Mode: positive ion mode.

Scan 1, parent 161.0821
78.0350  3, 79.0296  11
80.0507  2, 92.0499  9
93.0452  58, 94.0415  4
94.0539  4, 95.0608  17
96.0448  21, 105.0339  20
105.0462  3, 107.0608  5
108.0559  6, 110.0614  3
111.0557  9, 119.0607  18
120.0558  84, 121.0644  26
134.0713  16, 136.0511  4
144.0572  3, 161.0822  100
The ion is C8H9N4+. Confidence 0.97. tR 0.4 min.
Peaks: 79.0296: C4H3N2+; 92.0499: C6H6N+; 93.0452: C5H5N2+; 95.0608: C5H7N2+; 107.0608: C6H7N2+; 108.0559: C5H6N3+; 119.0607: C7H7N2+; 120.0558: C6H6N3+; 121.0644: C6H7N3+•; 134.0713: C7H8N3+; 161.0822: precursor

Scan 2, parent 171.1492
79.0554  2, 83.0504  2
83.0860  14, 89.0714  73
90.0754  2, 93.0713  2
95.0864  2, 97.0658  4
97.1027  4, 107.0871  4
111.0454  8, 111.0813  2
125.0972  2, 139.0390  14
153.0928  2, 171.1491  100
Ion C9H19N2O+, likely [M+H]+ of C9H18N2O; structure open. Confidence 0.91. tR 0.5 min.
Peaks: 83.0860: C6H11+; 89.0714: C3H9N2O+; 97.0658: C6H9O+; 171.1491: precursor
Candidates for C9H18N2O [M+H]+, with the chance of each: 3-Cyclohexyl-1,1-dimethylurea, CN(C)C(=O)NC1CCCCC1 25%; 1-Cyclohexyl-3-ethylurea, CCNC(=O)NC1CCCCC1 5%; other 70%

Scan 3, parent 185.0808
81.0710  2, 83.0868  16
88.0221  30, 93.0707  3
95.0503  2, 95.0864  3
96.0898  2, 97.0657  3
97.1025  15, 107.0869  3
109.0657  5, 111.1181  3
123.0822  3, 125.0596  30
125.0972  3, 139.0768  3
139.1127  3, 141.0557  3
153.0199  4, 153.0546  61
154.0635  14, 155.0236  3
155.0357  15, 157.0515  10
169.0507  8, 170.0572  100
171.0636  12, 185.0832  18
Ion C9H13O4+, likely [M+H]+ of C9H12O4; structure open. Confidence 0.98. tR 0.5 min.
Peaks: 109.0657: C7H9O+; 125.0596: C7H9O2+; 153.0546: C8H9O3+; 154.0635: C8H10O3+•; 170.0572: C8H10O4+•

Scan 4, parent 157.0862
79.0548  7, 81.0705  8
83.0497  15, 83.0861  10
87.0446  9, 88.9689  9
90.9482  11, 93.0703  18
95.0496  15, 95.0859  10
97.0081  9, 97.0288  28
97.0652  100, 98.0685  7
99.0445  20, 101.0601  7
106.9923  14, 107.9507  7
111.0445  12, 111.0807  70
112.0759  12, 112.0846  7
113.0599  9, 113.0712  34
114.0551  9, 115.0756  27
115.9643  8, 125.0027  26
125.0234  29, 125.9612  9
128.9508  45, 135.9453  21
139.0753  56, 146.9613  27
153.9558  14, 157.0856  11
Ion C8H13O3+, likely [M+H]+ of C8H12O3; structure open. Confidence 0.91. tR 0.5 min.
Peaks: 79.0548: C6H7+; 81.0705: C6H9+; 83.0497: C5H7O+; 83.0861: C6H11+; 87.0446: C4H7O2+; 93.0703: C7H9+; 95.0496: C6H7O+; 95.0859: C7H11+; 97.0288: C5H5O2+; 97.0652: C6H9O+; 99.0445: C5H7O2+; 101.0601: C5H9O2+; 111.0445: C6H7O2+; 111.0807: C7H11O+; 113.0599: C6H9O2+; 115.0756: C6H11O2+; 139.0753: C8H11O2+; 157.0856: precursor

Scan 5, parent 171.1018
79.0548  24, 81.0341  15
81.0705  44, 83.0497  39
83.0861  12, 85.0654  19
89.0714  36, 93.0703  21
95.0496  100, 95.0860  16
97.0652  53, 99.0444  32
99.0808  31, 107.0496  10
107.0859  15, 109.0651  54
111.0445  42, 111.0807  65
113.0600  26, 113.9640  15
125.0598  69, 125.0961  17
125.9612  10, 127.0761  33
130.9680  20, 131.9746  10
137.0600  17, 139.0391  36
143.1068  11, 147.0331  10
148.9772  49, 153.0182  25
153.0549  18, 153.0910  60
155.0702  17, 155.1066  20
The ion is C9H15O3+. Confidence 1.00. tR 0.6 min.
Peaks: 79.0548: C6H7+; 81.0341: C5H5O+; 81.0705: C6H9+; 83.0497: C5H7O+; 83.0861: C6H11+; 85.0654: C5H9O+; 93.0703: C7H9+; 95.0496: C6H7O+; 95.0860: C7H11+; 97.0652: C6H9O+; 99.0444: C5H7O2+; 99.0808: C6H11O+; 107.0496: C7H7O+; 107.0859: C8H11+; 109.0651: C7H9O+; 111.0445: C6H7O2+; 111.0807: C7H11O+; 113.0600: C6H9O2+; 125.0598: C7H9O2+; 127.0761: C7H11O2+; 137.0600: C8H9O2+; 143.1068: C8H15O2+; 153.0910: C9H13O2+; 155.0702: C8H11O3+

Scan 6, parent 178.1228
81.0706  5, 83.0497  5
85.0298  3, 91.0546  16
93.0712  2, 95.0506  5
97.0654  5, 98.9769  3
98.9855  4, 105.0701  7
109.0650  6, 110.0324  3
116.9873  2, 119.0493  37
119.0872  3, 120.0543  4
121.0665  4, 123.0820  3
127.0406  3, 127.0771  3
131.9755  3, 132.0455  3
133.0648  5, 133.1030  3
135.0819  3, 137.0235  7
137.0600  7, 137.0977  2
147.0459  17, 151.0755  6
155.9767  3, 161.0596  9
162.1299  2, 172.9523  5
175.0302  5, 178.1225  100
The ion is C11H16NO+. Confidence 0.94. tR 0.7 min.
Peaks: 81.0706: C6H9+; 83.0497: C5H7O+; 91.0546: C7H7+; 97.0654: C6H9O+; 105.0701: C8H9+; 109.0650: C7H9O+; 119.0493: C8H7O+; 133.0648: C9H9O+; 178.1225: precursor

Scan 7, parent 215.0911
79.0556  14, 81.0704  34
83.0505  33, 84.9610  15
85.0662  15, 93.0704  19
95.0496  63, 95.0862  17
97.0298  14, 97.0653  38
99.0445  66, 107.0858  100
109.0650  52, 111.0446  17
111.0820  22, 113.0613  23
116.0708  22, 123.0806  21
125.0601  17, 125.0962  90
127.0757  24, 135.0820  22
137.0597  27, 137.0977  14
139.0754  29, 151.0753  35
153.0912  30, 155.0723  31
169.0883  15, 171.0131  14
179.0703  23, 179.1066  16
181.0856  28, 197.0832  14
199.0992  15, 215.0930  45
Ion formula probably C10H15O5+. Confidence 0.58. tR 0.7 min.
Peaks: 81.0704: C6H9+; 93.0704: C7H9+; 95.0496: C6H7O+; 95.0862: C7H11+; 97.0653: C6H9O+; 99.0445: C5H7O2+; 107.0858: C8H11+; 109.0650: C7H9O+; 111.0446: C6H7O2+; 125.0601: C7H9O2+; 127.0757: C7H11O2+; 137.0597: C8H9O2+; 139.0754: C8H11O2+; 151.0753: C9H11O2+; 153.0912: C9H13O2+; 179.0703: C10H11O3+; 215.0930: precursor

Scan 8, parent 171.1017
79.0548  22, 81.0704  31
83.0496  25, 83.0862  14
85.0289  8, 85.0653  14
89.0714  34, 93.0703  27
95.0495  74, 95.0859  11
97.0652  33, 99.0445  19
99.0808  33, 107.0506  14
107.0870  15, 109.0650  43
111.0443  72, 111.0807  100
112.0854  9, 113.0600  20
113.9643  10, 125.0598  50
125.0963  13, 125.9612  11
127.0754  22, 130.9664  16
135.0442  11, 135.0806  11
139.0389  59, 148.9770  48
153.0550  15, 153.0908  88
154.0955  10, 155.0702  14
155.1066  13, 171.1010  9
The ion is C9H15O3+. Confidence 1.00. tR 0.7 min.
Peaks: 79.0548: C6H7+; 81.0704: C6H9+; 83.0496: C5H7O+; 83.0862: C6H11+; 85.0289: C4H5O2+; 85.0653: C5H9O+; 93.0703: C7H9+; 95.0495: C6H7O+; 95.0859: C7H11+; 97.0652: C6H9O+; 99.0445: C5H7O2+; 99.0808: C6H11O+; 109.0650: C7H9O+; 111.0443: C6H7O2+; 111.0807: C7H11O+; 113.0600: C6H9O2+; 125.0598: C7H9O2+; 127.0754: C7H11O2+; 153.0908: C9H13O2+; 155.0702: C8H11O3+; 171.1010: precursor

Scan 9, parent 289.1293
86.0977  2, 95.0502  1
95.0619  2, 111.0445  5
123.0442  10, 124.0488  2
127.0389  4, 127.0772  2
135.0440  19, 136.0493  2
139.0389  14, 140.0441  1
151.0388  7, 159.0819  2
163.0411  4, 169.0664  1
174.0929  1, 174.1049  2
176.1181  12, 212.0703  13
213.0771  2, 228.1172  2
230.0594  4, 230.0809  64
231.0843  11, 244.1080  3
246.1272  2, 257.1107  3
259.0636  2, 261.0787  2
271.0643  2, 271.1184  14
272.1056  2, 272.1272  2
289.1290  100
Ion C14H17N4O3+, likely [M+H]+ of C14H16N4O3; structure open. Confidence 0.76. tR 0.7 min.
Peaks: 111.0445: C6H7O2+; 123.0442: C7H7O2+; 127.0389: C6H7O3+; 135.0440: C8H7O2+; 139.0389: C7H7O3+; 151.0388: C8H7O3+; 176.1181: C10H14N3+; 212.0703: C13H10NO2+; 230.0809: C13H12NO3+; 244.1080: C13H14N3O2+; 271.1184: C14H15N4O2+; 289.1290: precursor

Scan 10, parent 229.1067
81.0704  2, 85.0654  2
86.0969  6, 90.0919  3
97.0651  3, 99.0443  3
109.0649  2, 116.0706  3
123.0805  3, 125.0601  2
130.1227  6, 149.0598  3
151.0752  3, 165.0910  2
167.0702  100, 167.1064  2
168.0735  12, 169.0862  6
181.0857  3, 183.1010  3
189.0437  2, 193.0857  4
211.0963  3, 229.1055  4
Ion formula probably C11H17O5+. Confidence 0.88. tR 0.9 min.
Peaks: 167.0702: C9H11O3+; 169.0862: C9H13O3+; 193.0857: C11H13O3+; 229.1055: precursor

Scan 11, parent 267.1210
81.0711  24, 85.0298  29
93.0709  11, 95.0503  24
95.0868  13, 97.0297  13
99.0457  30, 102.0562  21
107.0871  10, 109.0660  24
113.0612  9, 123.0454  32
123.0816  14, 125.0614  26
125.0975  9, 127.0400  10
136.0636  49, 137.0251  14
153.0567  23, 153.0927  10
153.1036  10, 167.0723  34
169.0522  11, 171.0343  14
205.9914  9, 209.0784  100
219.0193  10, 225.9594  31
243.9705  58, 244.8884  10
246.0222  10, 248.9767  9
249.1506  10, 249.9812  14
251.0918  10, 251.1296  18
Not annotated. tR 0.9 min.

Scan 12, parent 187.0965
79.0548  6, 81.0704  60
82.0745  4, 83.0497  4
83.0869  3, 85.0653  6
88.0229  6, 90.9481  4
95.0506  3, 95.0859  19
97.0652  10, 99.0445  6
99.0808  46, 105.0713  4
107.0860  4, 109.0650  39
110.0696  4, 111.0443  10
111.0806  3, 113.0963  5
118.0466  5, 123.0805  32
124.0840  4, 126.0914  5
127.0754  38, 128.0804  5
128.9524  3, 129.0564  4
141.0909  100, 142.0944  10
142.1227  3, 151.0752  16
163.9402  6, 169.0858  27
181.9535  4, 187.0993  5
The ion is C9H15O4+. Confidence 1.00. tR 0.9 min.
Peaks: 79.0548: C6H7+; 81.0704: C6H9+; 83.0497: C5H7O+; 85.0653: C5H9O+; 95.0859: C7H11+; 97.0652: C6H9O+; 99.0445: C5H7O2+; 99.0808: C6H11O+; 107.0860: C8H11+; 109.0650: C7H9O+; 111.0443: C6H7O2+; 113.0963: C7H13O+; 127.0754: C7H11O2+; 141.0909: C8H13O2+; 151.0752: C9H11O2+; 169.0858: C9H13O3+

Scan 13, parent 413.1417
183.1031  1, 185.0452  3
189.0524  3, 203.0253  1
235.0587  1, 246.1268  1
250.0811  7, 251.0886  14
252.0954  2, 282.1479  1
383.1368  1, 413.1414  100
Ion C17H26NaO10+, likely [M+Na]+ of C17H26O10; structure open. Confidence 0.97. tR 0.9 min.
Peaks: 185.0452: C8H9O5+; 189.0524: C9H10NaO3+; 250.0811: C11H15NaO5+•; 251.0886: C11H16NaO5+; 413.1414: precursor
Candidates for C17H26O10 [M+Na]+, with the chance of each: COc1cc(CC(O)CO)cc(OC)c1OC1OC(CO)C(O)C(O)C1O 48%; other 52%

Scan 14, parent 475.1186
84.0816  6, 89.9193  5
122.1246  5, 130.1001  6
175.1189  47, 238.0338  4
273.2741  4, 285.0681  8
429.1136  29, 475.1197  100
No annotation. tR 0.9 min.

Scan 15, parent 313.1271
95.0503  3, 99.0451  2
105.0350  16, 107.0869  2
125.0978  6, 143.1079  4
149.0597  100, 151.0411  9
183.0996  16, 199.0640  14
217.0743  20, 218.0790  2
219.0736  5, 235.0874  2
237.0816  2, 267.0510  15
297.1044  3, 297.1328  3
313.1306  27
Unassigned. tR 0.9 min.

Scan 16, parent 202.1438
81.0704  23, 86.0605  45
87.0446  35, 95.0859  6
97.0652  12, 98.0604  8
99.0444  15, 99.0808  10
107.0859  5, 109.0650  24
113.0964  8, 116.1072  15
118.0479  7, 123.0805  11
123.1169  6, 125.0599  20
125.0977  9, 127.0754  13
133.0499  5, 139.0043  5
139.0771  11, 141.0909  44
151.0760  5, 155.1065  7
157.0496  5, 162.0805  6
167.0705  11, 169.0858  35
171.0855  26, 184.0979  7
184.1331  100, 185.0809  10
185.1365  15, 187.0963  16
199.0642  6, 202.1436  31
Ion C10H20NO3+, likely [M+H]+ of C10H19NO3; structure open. Confidence 0.94. tR 0.9 min.
Peaks: 81.0704: C6H9+; 86.0605: C4H8NO+; 87.0446: C4H7O2+; 95.0859: C7H11+; 97.0652: C6H9O+; 98.0604: C5H8NO+; 99.0444: C5H7O2+; 99.0808: C6H11O+; 107.0859: C8H11+; 109.0650: C7H9O+; 113.0964: C7H13O+; 116.1072: C6H14NO+; 123.1169: C9H15+; 125.0599: C7H9O2+; 127.0754: C7H11O2+; 141.0909: C8H13O2+; 155.1065: C9H15O2+; 184.1331: C10H18NO2+; 202.1436: precursor

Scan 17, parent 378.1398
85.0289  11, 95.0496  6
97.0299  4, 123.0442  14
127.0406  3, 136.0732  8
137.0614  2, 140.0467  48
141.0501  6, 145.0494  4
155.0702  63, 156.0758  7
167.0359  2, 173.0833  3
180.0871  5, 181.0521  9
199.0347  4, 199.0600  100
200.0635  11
[M+NH4]+ of C15H20O10: Glucosyringic acid, COc1cc(C(=O)O)cc(OC)c1OC1OC(CO)C(O)C(O)C1O, or an isomer much like it. Likely class: Tannins. Confidence 0.94. tR 1.1 min.
Peaks: 85.0289: C4H5O2+; 95.0496: C6H7O+; 123.0442: C7H7O2+; 140.0467: C7H8O3+•; 155.0702: C8H11O3+; 180.0871: C6H14NO5+; 199.0600: C9H11O5+
Candidates for C15H20O10 [M+NH4]+, with the chance of each: Glucosyringic acid, COc1cc(C(=O)O)cc(OC)c1OC1OC(CO)C(O)C(O)C1O 40%; Benzoic acid + 1O, 2MeO, O-Hex, COc1cc(C(=O)OC2OC(CO)C(O)C(O)C2O)cc(OC)c1O 12%; other 48%

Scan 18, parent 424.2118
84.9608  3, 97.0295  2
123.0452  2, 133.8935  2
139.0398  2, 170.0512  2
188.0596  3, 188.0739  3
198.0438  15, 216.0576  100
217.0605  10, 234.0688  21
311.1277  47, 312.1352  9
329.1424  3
No annotation. tR 1.1 min.

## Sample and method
Source given for the study: Bike
MS platform: Q Exactive
Preparation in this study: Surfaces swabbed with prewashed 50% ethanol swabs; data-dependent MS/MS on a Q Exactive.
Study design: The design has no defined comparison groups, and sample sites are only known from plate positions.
Sample: material: swab of bike, helmet or lock surface; setting: bike and helmet surfaces; extract: 50% ethanol swab
Study: Wide MS Course Human Habitat Group 1
